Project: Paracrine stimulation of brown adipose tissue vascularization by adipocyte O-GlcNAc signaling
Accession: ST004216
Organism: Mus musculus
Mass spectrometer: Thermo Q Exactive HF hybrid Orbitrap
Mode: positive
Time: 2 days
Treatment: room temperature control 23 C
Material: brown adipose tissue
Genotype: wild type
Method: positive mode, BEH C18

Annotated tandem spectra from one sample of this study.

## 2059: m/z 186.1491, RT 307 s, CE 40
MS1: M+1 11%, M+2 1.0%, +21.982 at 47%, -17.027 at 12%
strong (>30%): 81.0700 [C6H9+ loss of C4H11NO2] 83.0857 [C6H11+ loss of C4H9NO2] 123.1170 [C9H15+ loss of CH5NO2] 133.1014 [C10H13+ loss of 2 H2O + NH3]
medium (5-30%): 55.0546 [C4H7+ loss of C6H13NO2] 59.0495 [C3H7O+ loss of C7H13NO] 67.0544 [C5H7+ loss of C5H13NO2] 71.0493 [C4H7O+ loss of C6H13NO] 93.0701 [C7H9+ loss of C3H11NO2] 105.0699 [C8H9+ loss of C2H11NO2] 109.1013 [C8H13+ loss of C2H7NO2] 111.0806 [C7H11O+ loss of C3H9NO] 122.0965 [C8H12N+ loss of C2H8O2] 140.1072 [C8H14NO+ loss of C2H6O] 141.1276 [C9H17O+ loss of CH3NO] 151.1120 [C10H15O+ loss of H2O + NH3] 169.1225 [C10H17O2+ loss of NH3] 186.1491 [C10H20NO2+ (precursor)]
Call: Ion formula C10H20NO2+; adduct and structure open.

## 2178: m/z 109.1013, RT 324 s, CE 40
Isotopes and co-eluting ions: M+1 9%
strong (>30%): 67.0544 [C5H7+ loss of C3H6] 81.0700 [C6H9+ loss of C2H4] 109.1014 [C8H13+ (precursor)]
medium (5-30%): 55.0546 [C4H7+ loss of C4H6] 69.0700 [C5H9+ loss of C3H4]
weak (<5%): 79.0543 [C6H7+ loss of C2H6] 107.0858
Call: Ion formula C8H13+; adduct and structure open.

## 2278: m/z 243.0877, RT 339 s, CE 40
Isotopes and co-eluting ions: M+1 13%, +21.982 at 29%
strong (>30%): 172.0872 [C10H10N3+ loss of C2HNO2] 243.0878 [C12H11N4O2+ (precursor)]
medium (5-30%): 170.0716 [C10H8N3+ loss of C2H3NO2] 198.0665 [C11H8N3O+ loss of CH3NO] 216.0770 [C11H10N3O2+ loss of HCN]
weak (<5%): 145.0762 [C9H9N2+ loss of C3H2N2O2] 200.0821 [C11H10N3O+ loss of HNCO]
Call: Putatively lumichrome (C12H10N4O2, [M+H]+): Cc1cc2nc3nc(O)nc(O)c3nc2cc1C. Belongs to Organoheterocyclic compounds > Pteridines and derivatives.

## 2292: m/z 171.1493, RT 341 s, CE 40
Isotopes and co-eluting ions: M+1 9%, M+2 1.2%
strong (>30%): 72.0446 [C3H6NO+ loss of C6H13N] 89.0711 [C3H9N2O+ loss of C6H10] 171.1495 [C9H19N2O+ (precursor)]
medium (5-30%): 55.0546 [C4H7+ loss of C5H12N2O] 83.0857 [C6H11+ loss of C3H8N2O] 84.9599 144.9662
weak (<5%): 53.9394 121.9502 126.9556
Call: Ion C9H19N2O+, likely [M+H]+ of C9H18N2O; structure open.
Chance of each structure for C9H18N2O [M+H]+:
- 3-Cyclohexyl-1,1-dimethylurea, CN(C)C(=O)NC1CCCCC1: 50%
- not listed: 50%

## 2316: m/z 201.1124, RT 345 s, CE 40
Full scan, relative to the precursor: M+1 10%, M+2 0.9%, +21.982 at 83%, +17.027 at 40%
strong (>30%): 55.0546 [C4H7+ loss of C6H10O4] 83.0492 [C5H7O+ loss of C5H10O3] 101.0599 [C5H9O2+ loss of C5H8O2] 111.0442 [C6H7O2+ loss of C4H10O2] 129.0548 [C6H9O3+ loss of C4H8O] 147.0654 [C6H11O4+ loss of C4H6] 201.1125 [C10H17O4+ (precursor)]
medium (5-30%): 59.0494 [C3H7O+ loss of C7H10O3]
weak (<5%): 183.1022 [C10H15O3+ loss of H2O]
Call: Ion formula C10H17O4+; adduct and structure open.

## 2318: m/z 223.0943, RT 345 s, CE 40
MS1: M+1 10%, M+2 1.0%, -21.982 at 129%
strong (>30%): 223.0943 [C10H16NaO4+ (precursor)]
weak (<5%): 52.0008 95.0855 [C7H11+ loss of C3H5NaO4] 107.0860 [C8H11+ loss of C2H5NaO4]
Call: Ion formula C10H16NaO4+; adduct and structure open. This ion alone may not settle the call.

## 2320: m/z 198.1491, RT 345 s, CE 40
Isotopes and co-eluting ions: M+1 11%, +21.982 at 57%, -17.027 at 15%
strong (>30%): 67.0544 [C5H7+ loss of C6H13NO2] 79.0543 [C6H7+ loss of C5H13NO2] 93.0700 [C7H9+ loss of C4H11NO2] 107.0856 [C8H11+ loss of C3H9NO2] 135.1170 [C10H15+ loss of CH5NO2] 181.1226 [C11H17O2+ loss of NH3]
medium (5-30%): 57.0338 [C3H5O+ loss of C8H15NO] 69.0700 [C5H9+ loss of C6H11NO2] 81.0701 [C6H9+ loss of C5H11NO2] 83.0492 [C5H7O+ loss of C6H13NO] 91.0545 [C7H7+ loss of C4H13NO2] 97.0649 [C6H9O+ loss of C5H11NO] 109.1014 [C8H13+ loss of C3H7NO2] 119.0858 [C9H11+ loss of C2H9NO2] 121.1013 [C9H13+ loss of C2H7NO2] 145.1014 [C11H13+ loss of 2 H2O + NH3] 163.1121 [C11H15O+ loss of H2O + NH3] 198.1496 [C11H20NO2+ (precursor)]
Call: Best ion formula, uncertain: C11H20NO2+.

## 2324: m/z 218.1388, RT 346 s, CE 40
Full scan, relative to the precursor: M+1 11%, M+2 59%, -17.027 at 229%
strong (>30%): 101.0598 [C5H9O2+ loss of C5H11NO2] 129.0548 [C6H9O3+ loss of C4H11NO] 201.1127 [C10H17O4+ loss of NH3]
medium (5-30%): 55.0546 [C4H7+ loss of C6H13NO4] 83.0493 [C5H7O+ loss of C5H13NO3] 90.9478 100.0386 111.0440 [C6H7O2+ loss of C4H13NO2] 147.0654 [C6H11O4+ loss of C4H9N] 156.1744
weak (<5%): 55.9347 71.0791 80.9010 137.0963 [C9H13O+ loss of CH7NO3] 142.8461
Call: Ion formula C10H20NO4+; adduct and structure open.
